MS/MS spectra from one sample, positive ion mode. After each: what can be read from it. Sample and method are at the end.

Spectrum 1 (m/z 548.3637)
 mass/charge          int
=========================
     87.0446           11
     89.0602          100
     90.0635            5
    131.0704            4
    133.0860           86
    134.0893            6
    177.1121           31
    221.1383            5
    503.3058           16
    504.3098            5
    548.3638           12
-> Likely formula C24H50O12 ([M+NH4]+, ion C24H54NO12+). Class: Organooxygen compounds. Eluted at 142 s.
Peak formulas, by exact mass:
m/z 87.0446 C4H7O2+
m/z 89.0602 C4H9O2+
m/z 131.0704 C6H11O3+
m/z 133.0860 C6H13O3+
m/z 177.1121 C8H17O4+
m/z 221.1383 C10H21O5+
m/z 503.3058 C22H47O12+ (C2H7N lost)
m/z 548.3638 precursor
Ranked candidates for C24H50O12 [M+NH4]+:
CCOCCOCCOCCOCCOCCOCCOCCOCCOCCOCCOCCO (in silico): 0.13
not listed: 0.87

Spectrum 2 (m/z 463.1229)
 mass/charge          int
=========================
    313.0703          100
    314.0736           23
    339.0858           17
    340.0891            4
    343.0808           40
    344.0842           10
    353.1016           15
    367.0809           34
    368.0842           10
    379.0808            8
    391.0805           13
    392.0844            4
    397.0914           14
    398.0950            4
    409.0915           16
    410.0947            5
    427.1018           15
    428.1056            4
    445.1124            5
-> Composition C22H23O11+; not identified further. Class: Flavonoids. Eluted at 142 s.
Peak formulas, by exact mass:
m/z 313.0703 C17H13O6+
m/z 339.0858 C19H15O6+
m/z 343.0808 C18H15O7+
m/z 353.1016 C20H17O6+
m/z 367.0809 C20H15O7+ (C2H8O4 lost)
m/z 379.0808 C21H15O7+ (CH8O4 lost)
m/z 391.0805 C22H15O7+ (H8O4 lost)
m/z 397.0914 C21H17O8+ (CH6O3 lost)
m/z 409.0915 C22H17O8+ (3 H2O lost)
m/z 427.1018 C22H19O9+ (2 H2O lost)
m/z 445.1124 C22H21O10+ (H2O lost)

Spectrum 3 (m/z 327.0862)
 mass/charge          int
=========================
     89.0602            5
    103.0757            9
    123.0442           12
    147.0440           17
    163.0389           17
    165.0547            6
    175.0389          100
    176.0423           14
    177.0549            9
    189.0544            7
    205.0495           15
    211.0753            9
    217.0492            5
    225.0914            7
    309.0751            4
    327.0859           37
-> Composition C18H15O6+; not identified further. Eluted at 143 s.
Peak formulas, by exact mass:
m/z 123.0442 C7H7O2+
m/z 147.0440 C9H7O2+
m/z 163.0389 C9H7O3+
m/z 165.0547 C9H9O3+
m/z 175.0389 C10H7O3+
m/z 177.0549 C10H9O3+
m/z 189.0544 C11H9O3+
m/z 205.0495 C11H9O4+
m/z 211.0753 C14H11O2+
m/z 217.0492 C12H9O4+
m/z 225.0914 C15H13O2+
m/z 309.0751 C18H13O5+ (H2O lost)
m/z 327.0859 precursor

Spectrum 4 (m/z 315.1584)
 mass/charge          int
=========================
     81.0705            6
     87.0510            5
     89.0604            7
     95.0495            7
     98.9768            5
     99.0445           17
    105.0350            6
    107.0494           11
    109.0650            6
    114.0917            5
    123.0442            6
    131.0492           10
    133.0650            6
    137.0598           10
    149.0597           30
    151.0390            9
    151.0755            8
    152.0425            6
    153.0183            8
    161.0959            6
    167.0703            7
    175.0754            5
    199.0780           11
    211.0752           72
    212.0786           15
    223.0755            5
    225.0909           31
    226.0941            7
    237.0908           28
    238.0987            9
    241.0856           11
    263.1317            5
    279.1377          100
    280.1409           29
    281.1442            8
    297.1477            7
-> Composition C19H23O4+; not identified further. Eluted at 144 s.
Peak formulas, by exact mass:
m/z 81.0705 C6H9+
m/z 95.0495 C6H7O+
m/z 99.0445 C5H7O2+
m/z 107.0494 C7H7O+
m/z 109.0650 C7H9O+
m/z 123.0442 C7H7O2+
m/z 131.0492 C9H7O+
m/z 133.0650 C9H9O+
m/z 137.0598 C8H9O2+
m/z 149.0597 C9H9O2+
m/z 151.0390 C8H7O3+
m/z 151.0755 C9H11O2+
m/z 153.0183 C7H5O4+
m/z 161.0959 C11H13O+
m/z 167.0703 C9H11O3+
m/z 175.0754 C11H11O2+
m/z 211.0752 C14H11O2+
m/z 225.0909 C15H13O2+ (C4H10O2 lost)
m/z 237.0908 C16H13O2+ (C3H10O2 lost)
m/z 241.0856 C15H13O3+ (C4H10O lost)
m/z 279.1377 C19H19O2+ (2 H2O lost)
m/z 297.1477 C19H21O3+ (H2O lost)

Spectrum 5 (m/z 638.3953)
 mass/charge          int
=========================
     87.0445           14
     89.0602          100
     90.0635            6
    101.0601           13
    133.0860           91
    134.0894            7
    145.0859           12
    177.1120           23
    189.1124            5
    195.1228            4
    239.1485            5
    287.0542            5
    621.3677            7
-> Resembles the [M+NH4]+ spectrum of HO-PEG13-OH (OCCOCCOCCOCCOCCOCCOCCOCCOCCOCCOCCOCCOCCO, m/z 608.3852); the precursor differs by +CH2O. 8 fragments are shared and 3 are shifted. Formula C27H56O15, [M+NH4]+. The formula is firmer than the structure. Eluted at 145 s.
Peak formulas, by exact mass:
m/z 87.0445 C4H7O2+
m/z 89.0602 C4H9O2+
m/z 133.0860 C6H13O3+
m/z 177.1120 C8H17O4+

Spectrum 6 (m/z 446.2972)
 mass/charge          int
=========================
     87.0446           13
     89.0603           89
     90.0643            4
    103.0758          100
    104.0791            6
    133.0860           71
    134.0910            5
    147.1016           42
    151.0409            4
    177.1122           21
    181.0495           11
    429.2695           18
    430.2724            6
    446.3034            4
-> Likely formula C19H40O10 ([M+NH4]+, ion C19H44NO10+). Class: Organooxygen compounds. Eluted at 146 s.
Peak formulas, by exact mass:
m/z 87.0446 C4H7O2+
m/z 89.0603 C4H9O2+
m/z 103.0758 C5H11O2+
m/z 133.0860 C6H13O3+
m/z 147.1016 C7H15O3+
m/z 177.1122 C8H17O4+
m/z 181.0495 C9H9O4+
m/z 429.2695 C19H41O10+ (NH3 lost)
Ranked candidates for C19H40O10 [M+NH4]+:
nonaethylene glycol monomethyl ether, COCCOCCOCCOCCOCCOCCOCCOCCOCCO: 0.50
not listed: 0.50

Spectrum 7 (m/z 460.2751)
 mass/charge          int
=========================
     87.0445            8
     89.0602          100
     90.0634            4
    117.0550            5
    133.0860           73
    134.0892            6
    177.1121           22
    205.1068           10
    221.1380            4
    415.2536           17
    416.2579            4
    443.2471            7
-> Likely formula C19H38O11 ([M+NH4]+, ion C19H42NO11+). Class: Carboxylic acids and derivatives. Eluted at 147 s.
Peak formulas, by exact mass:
m/z 87.0445 C4H7O2+
m/z 89.0602 C4H9O2+
m/z 117.0550 C5H9O3+
m/z 133.0860 C6H13O3+
m/z 177.1121 C8H17O4+
m/z 205.1068 C9H17O5+
m/z 221.1380 C10H21O5+
m/z 415.2536 C18H39O10+ (CH3NO lost)
m/z 443.2471 C19H39O11+ (NH3 lost)
Ranked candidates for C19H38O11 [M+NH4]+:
O=COCCOCCOCCOCCOCCOCCOCCOCCOCCO (in silico): 0.18
O=C(O)CCOCCOCCOCCOCCOCCOCCOCCOCCO: 0.12
not listed: 0.70

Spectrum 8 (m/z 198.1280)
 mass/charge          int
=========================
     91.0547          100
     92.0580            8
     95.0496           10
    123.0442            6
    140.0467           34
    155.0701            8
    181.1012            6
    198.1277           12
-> Composition C14H16N+; not identified further. Class: Benzene and substituted derivatives. Eluted at 147 s.
Peak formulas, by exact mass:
m/z 91.0547 C7H7+
m/z 181.1012 C14H13+ (NH3 lost)
m/z 198.1277 precursor

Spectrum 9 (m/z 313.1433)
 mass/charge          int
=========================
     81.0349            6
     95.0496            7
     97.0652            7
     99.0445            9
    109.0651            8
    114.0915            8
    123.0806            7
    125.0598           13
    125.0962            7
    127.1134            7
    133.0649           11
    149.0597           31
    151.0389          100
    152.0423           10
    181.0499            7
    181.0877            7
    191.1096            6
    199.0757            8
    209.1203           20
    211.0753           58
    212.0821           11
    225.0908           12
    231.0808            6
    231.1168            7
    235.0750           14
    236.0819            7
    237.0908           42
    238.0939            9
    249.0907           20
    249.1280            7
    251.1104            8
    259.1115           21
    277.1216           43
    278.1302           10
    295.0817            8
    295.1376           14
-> Composition C19H21O4+; not identified further. Eluted at 148 s.
Peak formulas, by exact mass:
m/z 95.0496 C6H7O+
m/z 97.0652 C6H9O+
m/z 99.0445 C5H7O2+
m/z 109.0651 C7H9O+
m/z 123.0806 C8H11O+
m/z 125.0598 C7H9O2+
m/z 125.0962 C8H13O+
m/z 133.0649 C9H9O+
m/z 149.0597 C9H9O2+
m/z 151.0389 C8H7O3+
m/z 181.0499 C9H9O4+
m/z 199.0757 C13H11O2+
m/z 211.0753 C14H11O2+
m/z 225.0908 C15H13O2+ (C4H8O2 lost)
m/z 231.0808 C17H11O+ (C2H10O3 lost)
m/z 231.1168 C18H15+ (CH6O4 lost)
m/z 235.0750 C16H11O2+ (C3H10O2 lost)
m/z 237.0908 C16H13O2+ (C3H8O2 lost)
m/z 249.0907 C17H13O2+ (C2H8O2 lost)
m/z 249.1280 C18H17O+ (CH2O2 + H2O lost)
m/z 259.1115 C19H15O+ (3 H2O lost)
m/z 277.1216 C19H17O2+ (2 H2O lost)

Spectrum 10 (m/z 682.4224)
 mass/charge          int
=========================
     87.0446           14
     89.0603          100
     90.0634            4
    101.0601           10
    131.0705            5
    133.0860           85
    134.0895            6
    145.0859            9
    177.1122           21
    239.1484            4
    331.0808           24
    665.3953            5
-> Likely formula C29H60O16 ([M+NH4]+, ion C29H64NO16+). Eluted at 148 s.
Peak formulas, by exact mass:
m/z 87.0446 C4H7O2+
m/z 89.0603 C4H9O2+
m/z 101.0601 C5H9O2+
m/z 131.0705 C6H11O3+
m/z 133.0860 C6H13O3+
m/z 145.0859 C7H13O3+
m/z 177.1122 C8H17O4+
m/z 239.1484 C10H23O6+
m/z 665.3953 C29H61O16+ (NH3 lost)
Ranked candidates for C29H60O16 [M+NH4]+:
OCCOCCOCCOCCOCCOCCOCCOCC(O)COCCOCCOCCOCCOCCOCCO (in silico): 0.12
COC(O)COCCOCCOCCOCCOCCOCCOCCOCCOCCOCCOCCOCCOCCO: 0.05
OCCOCCOCCOCCOCCOCCOCC(O)CC(O)COCCOCCOCCOCCOCCOCCO (in silico): 0.04
not listed: 0.79

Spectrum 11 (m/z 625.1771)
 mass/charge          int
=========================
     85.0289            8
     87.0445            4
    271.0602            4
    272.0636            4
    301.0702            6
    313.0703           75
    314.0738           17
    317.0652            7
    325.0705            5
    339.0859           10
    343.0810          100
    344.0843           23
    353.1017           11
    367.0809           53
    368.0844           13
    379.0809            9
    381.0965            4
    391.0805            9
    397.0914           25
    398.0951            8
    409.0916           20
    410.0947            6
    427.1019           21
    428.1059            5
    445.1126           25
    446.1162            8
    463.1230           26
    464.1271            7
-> Composition C28H33O16+; not identified further. Class: Flavonoids. Eluted at 149 s.
Peak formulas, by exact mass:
m/z 85.0289 C4H5O2+
m/z 87.0445 C4H7O2+
m/z 271.0602 C15H11O5+
m/z 301.0702 C16H13O6+
m/z 313.0703 C17H13O6+
m/z 317.0652 C16H13O7+
m/z 325.0705 C18H13O6+
m/z 339.0859 C19H15O6+
m/z 343.0810 C18H15O7+
m/z 353.1017 C20H17O6+
m/z 367.0809 C20H15O7+
m/z 381.0965 C21H17O7+
m/z 397.0914 C21H17O8+
m/z 427.1019 C22H19O9+
m/z 445.1126 C22H21O10+
m/z 463.1230 C22H23O11+

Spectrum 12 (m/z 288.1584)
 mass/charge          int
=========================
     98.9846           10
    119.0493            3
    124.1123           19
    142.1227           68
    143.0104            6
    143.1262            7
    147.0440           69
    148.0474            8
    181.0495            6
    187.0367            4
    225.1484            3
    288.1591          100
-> [M+H]+ of C17H21NO3. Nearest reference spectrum Thesinine, O=C(C=Cc1ccc(O)cc1)OCC1CCN2CCCC12; the fit is partial, so an isomer is as likely. Compound class: Phenylpropanoids and polyketides > Cinnamic acids and derivatives. Eluted at 149 s.
Peak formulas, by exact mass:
m/z 119.0493 C8H7O+
m/z 124.1123 C8H14N+
m/z 142.1227 C8H16NO+
m/z 147.0440 C9H7O2+
m/z 288.1591 precursor

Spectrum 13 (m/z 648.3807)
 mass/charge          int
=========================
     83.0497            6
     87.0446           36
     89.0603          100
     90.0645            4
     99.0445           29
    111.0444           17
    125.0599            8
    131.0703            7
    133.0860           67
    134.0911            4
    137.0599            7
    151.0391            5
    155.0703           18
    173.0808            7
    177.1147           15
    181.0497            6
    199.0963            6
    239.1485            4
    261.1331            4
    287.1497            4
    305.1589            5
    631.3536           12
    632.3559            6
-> Likely formula C28H54O15 ([M+NH4]+, ion C28H58NO15+). Eluted at 150 s.
Peak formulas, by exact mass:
m/z 83.0497 C5H7O+
m/z 87.0446 C4H7O2+
m/z 89.0603 C4H9O2+
m/z 99.0445 C5H7O2+
m/z 111.0444 C6H7O2+
m/z 125.0599 C7H9O2+
m/z 131.0703 C6H11O3+
m/z 133.0860 C6H13O3+
m/z 137.0599 C8H9O2+
m/z 151.0391 C8H7O3+
m/z 155.0703 C8H11O3+
m/z 173.0808 C8H13O4+
m/z 177.1147 C11H15NO+•
m/z 181.0497 C9H9O4+
m/z 199.0963 C10H15O4+
m/z 239.1485 C10H23O6+
m/z 261.1331 C12H21O6+
m/z 287.1497 C14H23O6+
m/z 305.1589 C14H25O7+
m/z 631.3536 C28H55O15+ (NH3 lost)
Ranked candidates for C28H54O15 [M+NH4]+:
OCCOCCOCCOCCOCCOCCOC1COC2C(OCCOCCOCCOCCOCCO)COC12 (in silico): 0.14
not listed: 0.86

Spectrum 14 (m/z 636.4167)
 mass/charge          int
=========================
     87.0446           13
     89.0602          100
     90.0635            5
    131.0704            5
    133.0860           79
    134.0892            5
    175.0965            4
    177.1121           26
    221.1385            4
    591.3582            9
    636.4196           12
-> Likely formula C28H58O14 ([M+NH4]+, ion C28H62NO14+). Class: Organooxygen compounds. Eluted at 150 s.
Peak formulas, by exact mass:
m/z 87.0446 C4H7O2+
m/z 89.0602 C4H9O2+
m/z 131.0704 C6H11O3+
m/z 133.0860 C6H13O3+
m/z 175.0965 C8H15O4+
m/z 177.1121 C8H17O4+
m/z 221.1385 C10H21O5+
m/z 591.3582 C26H55O14+ (C2H7N lost)
m/z 636.4196 precursor
Ranked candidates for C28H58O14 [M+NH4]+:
CCOCCOCCOCCOCCOCCOCCOCCOCCOCCOCCOCCOCCOCCO: 0.19
OCCOCCOCCOCCOCCOCCOCCCCOCCOCCOCCOCCOCCOCCO (in silico): 0.13
not listed: 0.68

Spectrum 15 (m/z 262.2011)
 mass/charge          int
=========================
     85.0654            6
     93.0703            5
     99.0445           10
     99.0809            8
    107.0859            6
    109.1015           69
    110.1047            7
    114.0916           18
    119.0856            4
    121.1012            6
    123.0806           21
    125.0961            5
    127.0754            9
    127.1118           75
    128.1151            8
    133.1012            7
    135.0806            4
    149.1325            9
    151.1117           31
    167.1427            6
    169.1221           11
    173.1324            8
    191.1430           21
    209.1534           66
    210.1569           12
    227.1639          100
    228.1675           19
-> Likely formula C13H24O4 ([M+NH4]+, ion C13H28NO4+). Eluted at 152 s.
Peak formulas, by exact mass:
m/z 85.0654 C5H9O+
m/z 93.0703 C7H9+
m/z 99.0445 C5H7O2+
m/z 99.0809 C6H11O+
m/z 107.0859 C8H11+
m/z 109.1015 C8H13+
m/z 119.0856 C9H11+
m/z 121.1012 C9H13+
m/z 123.0806 C8H11O+
m/z 125.0961 C8H13O+
m/z 127.0754 C7H11O2+
m/z 127.1118 C8H15O+
m/z 133.1012 C10H13+
m/z 135.0806 C9H11O+
m/z 149.1325 C11H17+
m/z 151.1117 C10H15O+
m/z 167.1427 C11H19O+ (C2H9NO3 lost)
m/z 169.1221 C10H17O2+ (C3H11NO2 lost)
m/z 173.1324 C13H17+ (H11NO4 lost)
m/z 191.1430 C13H19O+ (H9NO3 lost)
m/z 209.1534 C13H21O2+ (2 H2O + NH3 lost)
m/z 227.1639 C13H23O3+ (H2O + NH3 lost)
Ranked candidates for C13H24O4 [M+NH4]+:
CC(=O)CCC(O)C1(C)CCC(C(C)(C)O)O1: 0.11
not listed: 0.89

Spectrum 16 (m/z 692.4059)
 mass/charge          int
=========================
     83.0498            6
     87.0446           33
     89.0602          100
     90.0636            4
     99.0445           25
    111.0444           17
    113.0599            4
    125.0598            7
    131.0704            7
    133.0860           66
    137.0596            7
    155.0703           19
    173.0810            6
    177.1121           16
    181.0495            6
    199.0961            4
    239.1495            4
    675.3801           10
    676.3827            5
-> Likely formula C30H58O16 ([M+NH4]+, ion C30H62NO16+). Eluted at 154 s.
Peak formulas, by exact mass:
m/z 83.0498 C5H7O+
m/z 87.0446 C4H7O2+
m/z 89.0602 C4H9O2+
m/z 99.0445 C5H7O2+
m/z 111.0444 C6H7O2+
m/z 113.0599 C6H9O2+
m/z 125.0598 C7H9O2+
m/z 131.0704 C6H11O3+
m/z 133.0860 C6H13O3+
m/z 137.0596 C8H9O2+
m/z 155.0703 C8H11O3+
m/z 173.0810 C8H13O4+
m/z 177.1121 C8H17O4+
m/z 181.0495 C9H9O4+
m/z 199.0961 C10H15O4+
m/z 239.1495 C10H23O6+
m/z 675.3801 C30H59O16+ (NH3 lost)

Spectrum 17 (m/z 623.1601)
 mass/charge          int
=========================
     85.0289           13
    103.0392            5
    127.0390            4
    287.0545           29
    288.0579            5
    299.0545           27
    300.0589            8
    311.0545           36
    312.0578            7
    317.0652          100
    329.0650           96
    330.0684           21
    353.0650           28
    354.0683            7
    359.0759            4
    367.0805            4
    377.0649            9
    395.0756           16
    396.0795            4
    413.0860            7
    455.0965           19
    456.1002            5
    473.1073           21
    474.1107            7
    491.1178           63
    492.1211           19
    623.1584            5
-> Likely formula C28H30O16 ([M+H]+, ion C28H31O16+). Eluted at 162 s.
Peak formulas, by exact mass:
m/z 85.0289 C4H5O2+
m/z 103.0392 C4H7O3+
m/z 127.0390 C6H7O3+
m/z 287.0545 C15H11O6+
m/z 299.0545 C16H11O6+
m/z 311.0545 C17H11O6+
m/z 317.0652 C16H13O7+
m/z 329.0650 C17H13O7+
m/z 353.0650 C19H13O7+
m/z 359.0759 C18H15O8+
m/z 367.0805 C20H15O7+
m/z 395.0756 C21H15O8+
m/z 413.0860 C21H17O9+
m/z 455.0965 C23H19O10+
m/z 473.1073 C23H21O11+
m/z 491.1178 C23H23O12+
m/z 623.1584 precursor

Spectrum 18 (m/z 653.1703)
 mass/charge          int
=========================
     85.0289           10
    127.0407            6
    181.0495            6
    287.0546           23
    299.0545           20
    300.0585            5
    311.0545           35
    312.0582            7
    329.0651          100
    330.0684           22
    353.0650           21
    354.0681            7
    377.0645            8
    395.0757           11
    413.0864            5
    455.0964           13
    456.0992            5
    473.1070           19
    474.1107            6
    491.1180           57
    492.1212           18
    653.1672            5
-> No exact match. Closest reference: Meloside L, O=c1cc(-c2ccc(O)c(O)c2)oc2cc(O)c(C3OC(CO)C(O)C(O)C3OC3OC(CO)C(O)C(O)C3O)c(O)c12 ([M+H]+ 611.1607), shifted by +42.0106 (+C2H2O). (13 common, 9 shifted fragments) So [M+H]+ of C29H32O17. Treat the relationship as a lead only. Eluted at 164 s.
Peak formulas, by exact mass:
m/z 287.0546 C15H11O6+
m/z 299.0545 C16H11O6+
m/z 311.0545 C17H11O6+
m/z 329.0651 C17H13O7+
m/z 353.0650 C19H13O7+
m/z 395.0757 C21H15O8+
m/z 473.1070 C23H21O11+
m/z 491.1180 C23H23O12+
m/z 653.1672 precursor

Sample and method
Listed for the study as a whole: Homo sapiens, environmental samples
MS platform: Orbitrap (Q-Exactive)
Preparation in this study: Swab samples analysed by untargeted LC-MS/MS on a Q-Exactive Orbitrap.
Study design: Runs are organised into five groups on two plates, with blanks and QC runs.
Sample metadata: material: swab
